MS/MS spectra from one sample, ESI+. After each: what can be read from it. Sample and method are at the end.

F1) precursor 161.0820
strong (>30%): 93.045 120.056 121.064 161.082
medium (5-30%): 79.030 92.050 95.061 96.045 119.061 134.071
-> Ion formula C8H9N4+; adduct and structure open. (p = 1.00). Retention 3 s.
Peak formulas, by exact mass: 79.030 = C4H3N2+ (loss of C4H6N2) | 92.050 = C6H6N+ (loss of C2H3N3) | 93.045 = C5H5N2+ (loss of C3H4N2) | 95.061 = C5H7N2+ (loss of C3H2N2) | 119.061 = C7H7N2+ (loss of CH2N2) | 120.056 = C6H6N3+ (loss of C2H3N) | 121.064 = C6H7N3+• | 134.071 = C7H8N3+ (loss of HCN) | 161.082 = precursor

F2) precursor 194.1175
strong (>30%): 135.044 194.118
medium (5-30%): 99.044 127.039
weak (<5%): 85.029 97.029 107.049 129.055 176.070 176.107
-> Ion formula C11H16NO2+; adduct and structure open. (p = 1.00). Retention 47 s.
Peak formulas, by exact mass: 85.029 = C4H5O2+ (loss of C7H11N) | 97.029 = C5H5O2+ (loss of C6H11N) | 99.044 = C5H7O2+ (loss of C6H9N) | 107.049 = C7H7O+ (loss of C4H9NO) | 135.044 = C8H7O2+ (loss of C3H9N) | 176.107 = C11H14NO+ (loss of H2O) | 194.118 = precursor

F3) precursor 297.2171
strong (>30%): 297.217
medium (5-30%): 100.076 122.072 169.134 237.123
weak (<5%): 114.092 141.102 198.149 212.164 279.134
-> Not annotated. Retention 54 s.

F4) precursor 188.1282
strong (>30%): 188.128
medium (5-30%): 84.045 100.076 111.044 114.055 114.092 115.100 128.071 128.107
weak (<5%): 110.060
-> Ion formula C9H18NO3+; adduct and structure open. (p = 0.99). Retention 46 s.
Peak formulas, by exact mass: 84.045 = C4H6NO+ (loss of C5H12O2) | 100.076 = C5H10NO+ (loss of C4H8O2) | 110.060 = C6H8NO+ (loss of C3H10O2) | 111.044 = C6H7O2+ (loss of C3H11NO) | 114.055 = C5H8NO2+ (loss of C4H10O) | 114.092 = C6H12NO+ (loss of C3H6O2) | 128.071 = C6H10NO2+ (loss of C3H8O) | 128.107 = C7H14NO+ (loss of C2H4O2) | 188.128 = precursor

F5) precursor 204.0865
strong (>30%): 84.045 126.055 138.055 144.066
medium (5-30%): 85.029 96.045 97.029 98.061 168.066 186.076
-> Ion formula C8H14NO5+; adduct and structure open. Likely class: Organooxygen compounds. May be an in-source fragment. (p = 1.00). Retention 38 s.
Peak formulas, by exact mass: 84.045 = C4H6NO+ (loss of C4H8O4) | 85.029 = C4H5O2+ (loss of C4H9NO3) | 96.045 = C5H6NO+ (loss of C3H8O4) | 97.029 = C5H5O2+ (loss of C3H9NO3) | 98.061 = C5H8NO+ (loss of C3H6O4) | 126.055 = C6H8NO2+ (loss of C2H6O3) | 138.055 = C7H8NO2+ (loss of CH6O3) | 144.066 = C6H10NO3+ (loss of C2H4O2) | 168.066 = C8H10NO3+ (loss of 2 H2O) | 186.076 = C8H12NO4+ (loss of H2O)

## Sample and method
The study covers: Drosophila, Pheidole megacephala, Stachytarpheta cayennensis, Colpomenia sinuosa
Mass spectrometer: Q Exactive
Method: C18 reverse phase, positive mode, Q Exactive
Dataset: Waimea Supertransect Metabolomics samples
